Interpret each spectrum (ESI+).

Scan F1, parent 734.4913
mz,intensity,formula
89.057,35,
133.084,63,
134.086,10,
171.137,752,C10H19O2+
172.139,49,
177.111,31,
215.171,10,
303.203,15,
309.190,12,
347.242,13,
717.468,92,C38H66N2NaO9+ (loss of NH3)
718.470,49,
719.471,18,
734.491,999,C38H69N3NaO9+ (precursor)
Annotation: Level 4: C38H69N3O9 | [M+Na]+. Observed at 5.1 min.

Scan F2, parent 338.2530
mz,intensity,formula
125.028,45,
147.090,41,
171.086,49,
171.137,999,C10H19O2+ (loss of C6H17NO4)
172.137,163,
194.110,54,
194.985,33,
199.022,30,
210.108,31,
225.061,31,
291.050,30,
311.235,34,
321.222,210,
322.215,34,
Annotation: Composition C16H36NO6+; not identified further. Another ion of the same compound would help confirm this. Confidence 0.94. Observed at 5.0 min.

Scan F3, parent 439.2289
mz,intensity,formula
79.053,17,C6H7+
95.084,27,
107.085,16,C8H11+
121.100,22,C9H13+
135.115,28,
177.160,26,
259.161,17,
319.189,44,
320.197,15,C19H28O4+•
379.209,132,C19H32NaO6+ (loss of C2H4O2)
380.217,25,
437.195,21,
437.251,56,
439.229,999,C21H36NaO8+ (precursor)
Annotation: Ion C21H36NaO8+, likely [M+Na]+ of C21H36O8; structure open. Class: Carboxylic acids and derivatives. Confidence 0.95. Observed at 5.8 min.

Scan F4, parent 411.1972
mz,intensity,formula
93.069,14,
107.081,13,
121.097,20,
149.131,216,C11H17+
150.134,25,
209.153,10,C13H21O2+
291.154,54,C15H24NaO4+ (loss of C4H8O4)
349.199,18,C18H30NaO5+ (loss of CH2O3)
351.177,190,C17H28NaO6+ (loss of C2H4O2)
351.235,10,
352.180,23,
405.161,23,
409.221,50,
411.198,999,C19H32NaO8+ (precursor)
Annotation: Ion C19H32NaO8+, likely [M+Na]+ of C19H32O8; structure open. Class: Carboxylic acids and derivatives. Confidence 0.96. Observed at 5.3 min.

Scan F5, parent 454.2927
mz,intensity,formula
142.025,34,
240.244,33,
275.199,44,C18H27O2+ (loss of C3H18NO5P)
279.124,44,
282.214,37,
282.276,114,
283.285,64,
313.273,999,C19H37O3+ (loss of C2H8NO4P)
314.272,157,
339.138,60,
393.228,38,
436.280,112,C21H43NO6P+ (loss of H2O)
451.228,49,
454.293,337,C21H45NO7P+ (precursor)
Annotation: Level 3: LPE 16:0 | C21H44NO7P | [M+H]+. Observed at 5.9 min.

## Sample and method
Species: Homo sapiens
Instrument: maXis impact HD
Run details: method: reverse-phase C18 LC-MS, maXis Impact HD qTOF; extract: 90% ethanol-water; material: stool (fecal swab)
Title: American Gut Phase 1 - Metabolomics
